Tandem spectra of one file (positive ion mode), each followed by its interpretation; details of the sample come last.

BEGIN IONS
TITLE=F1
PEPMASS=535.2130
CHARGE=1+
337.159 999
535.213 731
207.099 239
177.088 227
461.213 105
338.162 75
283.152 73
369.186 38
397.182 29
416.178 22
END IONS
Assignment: Unassigned. tR 5.0 min.

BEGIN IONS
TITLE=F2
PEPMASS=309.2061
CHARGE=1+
291.196 999 C18H27O3+ loss of H2O
230.982 894
212.972 772
226.951 556
273.185 534 C18H25O2+ loss of 2 H2O
81.070 417 C6H9+
119.086 352 C9H11+
147.080 263 C10H11O+
109.065 258 C7H9O+
125.096 236 C8H13O+
145.101 224 C11H13+
97.101 222 C7H13+
57.034 199 C3H5O+
253.998 192
107.086 180 C8H11+
67.054 172 C5H7+
93.070 156 C7H9+
79.054 152 C6H7+
287.045 147
131.086 145 C10H11+
83.086 138 C6H11+
219.138 136 C14H19O2+ loss of C4H10O2
END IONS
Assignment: Composition C18H29O4+; not identified further. tR 5.1 min.

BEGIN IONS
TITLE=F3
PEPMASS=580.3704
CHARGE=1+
580.370 999 C29H50N5O7+ (precursor)
194.118 913 C11H16NO2+
552.376 898 C28H50N5O6+ loss of CO
439.291 839 C22H39N4O5+
212.128 735 C11H18NO3+
211.144 623 C11H19N2O2+
467.286 477 C23H39N4O6+
325.212 458 C17H29N2O4+
368.254 365 C19H34N3O4+
143.082 311 C6H11N2O2+
70.065 277 C4H8N+
255.170 234 C13H23N2O3+
507.354 231 C27H47N4O5+ loss of C2H3NO2
283.165 217 C14H23N2O4+
166.123 210 C10H16NO+
184.133 208 C10H18NO2+
186.113 204 C9H16NO3+
562.360 195 C29H48N5O6+ loss of H2O
535.349 186 C28H47N4O6+ loss of CH3NO
438.296 185 C23H40N3O5+
300.192 169 C14H26N3O4+
112.112 163 C7H14N+
END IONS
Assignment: Likely formula C29H49N5O7 ([M+H]+, ion C29H50N5O7+). tR 5.1 min.

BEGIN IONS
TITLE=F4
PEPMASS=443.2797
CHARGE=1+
443.279 999 C27H39O5+ (precursor)
425.268 307 C27H37O4+ loss of H2O
407.257 207 C27H35O3+ loss of 2 H2O
265.159 184 C19H21O+
217.159 154 C15H21O+
173.096 140 C12H13O+
121.063 113
367.226 100 C24H31O3+ loss of C3H8O2
179.107 98 C11H15O2+
85.063 98
283.169 94 C19H23O2+
113.058 94
245.154 78 C16H21O2+
109.063 74
426.272 61
295.205 54 C21H27O+
389.247 50 C27H33O2+ loss of 3 H2O
161.096 50 C11H13O+
123.078 49
311.200 47 C21H27O2+
199.148 44 C15H19+
95.084 44
END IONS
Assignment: Composition C27H39O5+; not identified further. tR 5.1 min.

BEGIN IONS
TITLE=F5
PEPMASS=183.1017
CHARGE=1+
141.055 999 C7H9O3+ loss of C3H6
183.102 746 C10H15O3+ (precursor)
165.091 190 C10H13O2+ loss of H2O
123.044 187 C7H7O2+ loss of C3H8O
142.058 57
111.044 36
139.075 27
95.049 25
125.060 23
END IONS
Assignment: Likely formula C10H14O3 ([M+H]+, ion C10H15O3+). tR 5.1 min.
Structure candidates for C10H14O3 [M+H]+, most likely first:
- CC1CCC2=C(CC(O)CC2=O)O1 (in silico) 6%
- CC1CCC2=C(O1)C(O)CCC2=O (in silico) 6%
- CC(C)C1CC2=C(OCCO2)C1=O 3%
- Phomopone A, CC1CCC2=C(CCC(O)C2=O)O1 3%
- CC1CC(O)C2=C(CCCC2=O)O1 (in silico) 3%
- something else 79%

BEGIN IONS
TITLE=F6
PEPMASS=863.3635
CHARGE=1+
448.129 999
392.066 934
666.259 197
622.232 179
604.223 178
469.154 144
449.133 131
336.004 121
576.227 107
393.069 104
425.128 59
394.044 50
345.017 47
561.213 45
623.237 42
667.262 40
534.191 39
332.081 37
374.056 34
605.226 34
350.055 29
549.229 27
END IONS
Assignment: Not annotated. tR 5.1 min.

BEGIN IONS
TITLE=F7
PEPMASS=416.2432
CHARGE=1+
188.055 999 C7H10NO5+
210.113 699 C11H16NO3+
152.034 683 C7H6NO3+
370.238 679 C23H32NO3+ loss of CH2O2
398.232 639 C24H32NO4+ loss of H2O
416.243 553 C24H34NO5+ (precursor)
173.133 467 C13H17+
380.222 398 C24H30NO3+ loss of 2 H2O
84.044 391 C4H6NO+
229.195 383 C17H25+
166.086 342 C9H12NO2+
227.179 309 C17H23+
201.164 281 C15H21+
159.117 281 C12H15+
102.055 273 C4H8NO2+
336.196 232 C22H26NO2+ loss of C2H8O3
213.164 226 C16H21+
105.070 216 C8H9+
170.045 214 C7H8NO4+
354.206 201 C22H28NO3+ loss of C2H6O2
237.164 196 C18H21+
138.055 189 C7H8NO2+
END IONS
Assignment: Likely formula C24H33NO5 ([M+H]+, ion C24H34NO5+). tR 5.1 min.

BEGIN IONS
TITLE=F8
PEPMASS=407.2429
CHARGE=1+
329.211 999 C21H29O3+ loss of C2H6O3
120.066 568
109.101 555 C8H13+
407.245 402 C23H35O6+ (precursor)
189.164 353 C14H21+
311.200 314 C21H27O2+ loss of C2H8O4
123.044 267 C7H7O2+
141.055 245 C7H9O3+
147.117 232 C11H15+
119.086 219 C9H11+
389.233 206 C23H33O5+ loss of H2O
74.060 188
133.101 181 C10H13+
145.101 169 C11H13+
330.214 166
95.049 166 C6H7O+
187.148 163 C14H19+
107.086 158 C8H11+
289.180 154 C18H25O3+
221.117 152 C13H17O3+
293.190 152 C21H25O+
81.070 151 C6H9+
END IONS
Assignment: Likely formula C23H34O6 ([M+H]+, ion C23H35O6+). tR 5.1 min.

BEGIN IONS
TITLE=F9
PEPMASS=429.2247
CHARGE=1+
429.224 999 C23H34NaO6+ (precursor)
289.177 501 C16H26NaO3+
411.289 286
287.201 183 C19H27O2+
85.065 137 C5H9O+
269.190 119 C19H25O+
251.179 112 C19H23+
113.060 90 C6H9O2+
95.086 88 C7H11+
393.278 78
145.101 73 C11H13+
107.086 73 C8H11+
109.101 70 C8H13+
412.290 69
271.167 69 C16H24NaO2+
119.086 67 C9H11+
81.070 65 C6H9+
121.065 63 C8H9O+
315.232 62 C21H31O2+
410.277 58
147.117 58 C11H15+
290.181 56
END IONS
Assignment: Likely formula C23H34O6 ([M+Na]+, ion C23H34NaO6+). tR 5.1 min.

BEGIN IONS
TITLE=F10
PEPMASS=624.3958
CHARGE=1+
194.118 999 C11H16NO2+
624.396 903 C31H54N5O8+ (precursor)
453.307 389 C23H41N4O5+
157.097 372 C7H13N2O2+
58.065 329 C3H8N+
175.108 169 C7H15N2O3+
212.128 159 C11H18NO3+
368.255 154 C19H34N3O4+
481.302 146 C24H41N4O6+
114.055 137 C5H8NO2+
497.297 132 C24H41N4O7+
70.065 130 C4H8N+
271.165 128 C13H23N2O4+
469.302 124 C23H41N4O6+
166.123 115 C10H16NO+
283.165 108 C14H23N2O4+
539.344 95 C27H47N4O7+ loss of C4H7NO
210.112 89 C11H16NO3+
100.112 83 C6H14N+
255.170 81 C13H23N2O3+
184.133 75 C10H18NO2+
186.113 74 C9H16NO3+
END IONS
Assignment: Likely formula C31H53N5O8 ([M+H]+, ion C31H54N5O8+). tR 5.2 min.

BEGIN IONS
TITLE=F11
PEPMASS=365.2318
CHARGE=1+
347.222 999 C21H31O4+ loss of H2O
329.211 841 C21H29O3+ loss of 2 H2O
189.164 570 C14H21+
365.232 473 C21H33O5+ (precursor)
121.101 333 C9H13+
123.044 324 C7H7O2+
147.117 247 C11H15+
311.201 236 C21H27O2+ loss of 3 H2O
109.101 235 C8H13+
141.055 224 C7H9O3+
119.086 206 C9H11+
187.148 173 C14H19+
221.117 164 C13H17O3+
145.101 152 C11H13+
243.138 139
95.049 133 C6H7O+
95.086 131 C7H11+
81.070 130 C6H9+
133.101 129 C10H13+
348.224 126
107.086 123 C8H11+
207.175 113 C14H23O+
END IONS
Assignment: Composition C21H33O5+; not identified further. tR 5.2 min.

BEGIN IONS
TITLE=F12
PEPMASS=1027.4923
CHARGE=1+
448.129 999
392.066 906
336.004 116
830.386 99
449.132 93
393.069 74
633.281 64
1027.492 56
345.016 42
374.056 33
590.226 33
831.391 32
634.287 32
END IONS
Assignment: No confident match or formula. tR 5.2 min.

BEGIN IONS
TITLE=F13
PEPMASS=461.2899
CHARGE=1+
443.279 999 C27H39O5+ loss of H2O
113.060 770 C6H9O2+
85.065 711 C5H9O+
425.268 667 C27H37O4+ loss of 2 H2O
283.169 588 C19H23O2+
461.290 462 C27H41O6+ (precursor)
407.258 363 C27H35O3+ loss of 3 H2O
385.237 339 C24H33O4+ loss of C3H8O2
313.216 228 C21H29O2+
95.049 184 C6H7O+
444.282 167
67.054 161 C5H7+
367.226 137 C24H31O3+ loss of C3H10O3
265.159 113
426.272 110
295.205 109 C21H27O+
389.247 106 C27H33O2+ loss of H8O4
311.200 90 C21H27O2+
123.080 80 C8H11O+
95.086 73 C7H11+
284.172 68
121.101 65 C9H13+
END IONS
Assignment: Composition C27H41O6+; not identified further. tR 5.2 min.

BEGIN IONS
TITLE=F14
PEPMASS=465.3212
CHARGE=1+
287.201 999 C19H27O2+
305.211 942 C19H29O3+
447.310 393 C27H43O5+ loss of H2O
465.322 216 C27H45O6+ (precursor)
269.190 212
309.663 170
85.065 163 C5H9O+
173.133 157 C13H17+
113.060 132 C6H9O2+
145.101 132 C11H13+
251.180 130 C19H23+
288.204 111
389.269 108 C24H37O4+ loss of C3H8O2
147.117 107 C11H15+
306.215 105
121.101 98 C9H13+
275.201 88 C18H27O2+
107.086 78 C8H11+
161.133 78 C12H17+
187.148 77 C14H19+
95.086 74 C7H11+
227.179 74 C17H23+
END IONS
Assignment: Composition C27H45O6+; not identified further. tR 5.2 min.

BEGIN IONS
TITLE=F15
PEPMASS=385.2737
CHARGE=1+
367.263 999 C25H35O2+ loss of H2O
161.132 398 C12H17+
339.268 326 C24H35O+ loss of CH2O2
385.274 283 C25H37O3+ (precursor)
189.127 280 C13H17O+
135.117 205 C10H15+
147.117 188 C11H15+
95.086 161 C7H11+
368.266 160
107.086 158 C8H11+
81.070 151 C6H9+
105.070 131 C8H9+
321.257 126 C24H33+ loss of CH2O2 + H2O
133.101 124 C10H13+
121.101 124 C9H13+
175.148 123 C13H19+
119.086 118 C9H11+
349.253 117 C25H33O+ loss of 2 H2O
149.132 98 C11H17+
163.148 97 C12H19+
93.070 94 C7H9+
145.101 86 C11H13+
END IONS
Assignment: Composition C25H37O3+; not identified further. tR 5.2 min.

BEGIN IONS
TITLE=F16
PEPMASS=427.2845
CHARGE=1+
427.284 999 C27H39O4+ (precursor)
409.273 912 C27H37O3+ loss of H2O
267.174 771 C19H23O+
85.065 512 C5H9O+
391.263 368 C27H35O2+ loss of 2 H2O
113.060 365 C6H9O2+
229.159 341 C16H21O+
297.221 295 C21H29O+
285.185 199 C19H25O2+
351.232 195 C24H31O2+ loss of C3H8O2
269.190 195 C19H25O+
249.164 190 C19H21+
67.054 177 C5H7+
410.277 168
143.086 152 C11H11+
95.086 149 C7H11+
123.080 148 C8H11O+
95.049 138 C6H7O+
209.133 138 C16H17+
266.162 121
265.159 120 C19H21O+
171.117 117 C13H15+
END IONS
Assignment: Composition C27H39O4+; not identified further. tR 5.2 min.

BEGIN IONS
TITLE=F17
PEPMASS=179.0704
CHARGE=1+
179.070 999 C10H11O3+ (precursor)
161.060 460 C10H9O2+ loss of H2O
133.065 261 C9H9O+ loss of CH2O2
105.070 182 C8H9+ loss of C2H2O3
95.049 164 C6H7O+ loss of C4H4O2
157.057 152
57.070 106
57.034 92 C3H5O+
151.075 82 C9H11O2+ loss of CO
119.049 74 C8H7O+ loss of C2H4O2
148.052 64 C9H8O2+•
120.044 64
138.091 58
137.060 51 C8H9O2+ loss of C2H2O
147.044 49 C9H7O2+ loss of CH4O
124.039 47
133.101 44
91.054 38 C7H7+ loss of C3H4O3
135.044 35 C8H7O2+ loss of C2H4O
95.086 34 C7H11+ loss of C3O3
56.965 34
81.070 32 C6H9+ loss of C4H2O3
END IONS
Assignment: Likely formula C10H10O3 ([M+H]+, ion C10H11O3+). tR 5.2 min.

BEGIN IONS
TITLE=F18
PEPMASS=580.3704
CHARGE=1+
194.118 999 C11H16NO2+
467.286 703 C23H39N4O6+
114.055 692 C5H8NO2+
580.370 659 C29H50N5O7+ (precursor)
439.291 657 C22H39N4O5+
157.097 405 C7H13N2O2+
58.065 218 C3H8N+
199.144 217 C10H19N2O2+
354.239 169 C18H32N3O4+
86.060 149 C4H8NO+
212.128 149 C11H18NO3+
271.165 148 C13H23N2O4+
86.096 143 C5H12N+
175.108 127 C7H15N2O3+
552.376 123
340.223 122 C17H30N3O4+
468.289 108
440.295 92
100.112 87
453.313 83
283.165 75 C14H23N2O4+
481.301 73 C24H41N4O6+ loss of C5H9NO
END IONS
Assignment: destruxin B2, C29H49N5O7, [M+H]+, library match (level 2). SMILES CC(C)CC1OC(=O)CCNC(=O)C(C)N(C)C(=O)C(C(C)C)N(C)C(=O)C(C(C)C)NC(=O)C2CCCN2C1=O. tR 5.2 min.

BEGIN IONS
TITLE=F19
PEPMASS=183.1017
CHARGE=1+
141.055 999 C7H9O3+ loss of C3H6
183.102 980 C10H15O3+ (precursor)
123.044 221 C7H7O2+ loss of C3H8O
165.091 212 C10H13O2+ loss of H2O
111.044 68
142.058 50
139.075 40 C8H11O2+ loss of C2H4O
95.049 38 C6H7O+ loss of C4H8O2
113.964 36
125.060 34 C7H9O2+ loss of C3H6O
137.096 23
123.080 22 C8H11O+ loss of C2H4O2
55.055 22
67.054 21
109.101 20 C8H13+ loss of C2H2O3
END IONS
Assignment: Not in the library, but it fragments like 2-Methyl-5-(prop-1-en-2-yl)cyclohex-3-enone (C=C(C)C1C=CC(C)C(=O)C1) offset by +31.9898 = +O2. Ion C10H15O3+, neutral C10H14O3. Likely change: two more oxygens. The link is tentative. tR 5.3 min.

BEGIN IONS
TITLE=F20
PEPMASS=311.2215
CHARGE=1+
95.086 999 C7H11+
275.201 809 C18H27O2+ loss of 2 H2O
113.096 491 C7H13O+
81.070 466 C6H9+
293.214 405
121.101 377 C9H13+
83.086 328 C6H11+
107.086 319 C8H11+
135.117 290 C10H15+
93.070 288 C7H9+
163.112 276 C11H15O+
67.054 264 C5H7+
125.096 252 C8H13O+
231.985 246
159.117 227 C12H15+
133.101 225 C10H13+
278.248 222
147.117 221 C11H15+
257.190 221 C18H25O+ loss of 3 H2O
145.101 217 C11H13+
213.975 211
57.034 210 C3H5O+
END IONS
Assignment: Composition C18H31O4+; not identified further. tR 5.3 min.

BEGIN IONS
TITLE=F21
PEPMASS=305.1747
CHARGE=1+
287.164 999 C18H23O3+ loss of H2O
165.055 445 C9H9O3+
288.167 120
232.109 75
231.102 68 C14H15O3+ loss of C4H10O
139.039 63 C7H7O3+
205.086 49 C12H13O3+
133.101 47 C10H13+
209.132 34
135.117 32
233.117 32
255.138 29
191.070 29
219.101 29
81.070 27
166.058 27
93.070 27
113.060 25
193.086 22
179.070 21
END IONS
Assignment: Likely formula C18H24O4 ([M+H]+, ion C18H25O4+). tR 5.3 min.
Structure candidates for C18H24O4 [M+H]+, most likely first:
- solanapyrone E, COc1cc(C2C(C)C=CC3CCCCC32)oc(=O)c1CO 6%
- prosolanapyrone II, CC=CC=CCCCCC=Cc1cc(OC)c(CO)c(=O)o1 6%
- something else 88%

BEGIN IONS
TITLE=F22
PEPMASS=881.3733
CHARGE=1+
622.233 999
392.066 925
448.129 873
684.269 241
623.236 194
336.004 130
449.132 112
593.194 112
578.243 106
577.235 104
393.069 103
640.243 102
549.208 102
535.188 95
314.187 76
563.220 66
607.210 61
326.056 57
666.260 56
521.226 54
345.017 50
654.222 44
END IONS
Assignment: No annotation. tR 5.3 min.

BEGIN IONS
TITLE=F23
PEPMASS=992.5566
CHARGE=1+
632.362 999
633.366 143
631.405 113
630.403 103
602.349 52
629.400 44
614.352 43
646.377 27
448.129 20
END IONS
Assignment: Unassigned. tR 5.3 min.

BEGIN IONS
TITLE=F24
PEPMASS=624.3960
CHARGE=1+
194.118 999 C11H16NO2+
624.396 541 C31H54N5O8+ (precursor)
479.286 450 C24H39N4O6+
451.291 401 C23H39N4O5+
155.081 367 C7H11N2O2+
497.297 311 C24H41N4O7+
469.302 288 C23H41N4O6+
173.092 258 C7H13N2O3+
100.112 238 C6H14N+
606.386 203 C31H52N5O7+ loss of H2O
366.202 192 C18H28N3O5+
269.150 145 C13H21N2O4+
338.207 139 C17H28N3O4+
130.050 119 C5H8NO3+
287.160 113 C13H23N2O5+
74.060 93 C3H8NO+
368.254 80 C19H34N3O4+
480.290 73
212.128 70 C11H18NO3+
166.123 66 C10H16NO+
384.212 66 C18H30N3O6+
356.218 64 C17H30N3O5+
END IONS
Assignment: Likely formula C31H53N5O8 ([M+H]+, ion C31H54N5O8+). tR 5.3 min.

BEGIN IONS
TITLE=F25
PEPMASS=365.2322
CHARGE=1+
347.221 999 C21H31O4+ loss of H2O
329.211 680 C21H29O3+ loss of 2 H2O
189.164 418 C14H21+
365.232 415 C21H33O5+ (precursor)
123.044 347 C7H7O2+
121.101 254 C9H13+
109.101 244 C8H13+
141.055 207 C7H9O3+
147.117 198 C11H15+
311.200 197 C21H27O2+ loss of 3 H2O
287.164 173 C18H23O3+ loss of C3H10O2
119.086 168 C9H11+
81.071 160
107.086 153 C8H11+
221.117 151 C13H17O3+
348.224 144
95.050 143
95.087 138
187.148 138 C14H19+
198.113 136
149.133 124 C11H17+
346.207 122
END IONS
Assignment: Composition C21H33O5+; not identified further. tR 5.3 min.

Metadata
Instrument: Q Exactive
Study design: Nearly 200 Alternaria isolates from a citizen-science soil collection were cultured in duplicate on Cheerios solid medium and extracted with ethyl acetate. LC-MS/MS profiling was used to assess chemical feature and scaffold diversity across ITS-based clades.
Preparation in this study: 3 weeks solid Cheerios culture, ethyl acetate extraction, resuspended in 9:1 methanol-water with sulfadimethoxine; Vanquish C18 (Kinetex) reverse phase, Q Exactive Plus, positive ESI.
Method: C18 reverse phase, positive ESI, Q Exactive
Run type: pooled QC
Project: Chemical and Genetic Fungal Diversity
Keywords: LCMS, ALTERNARIA
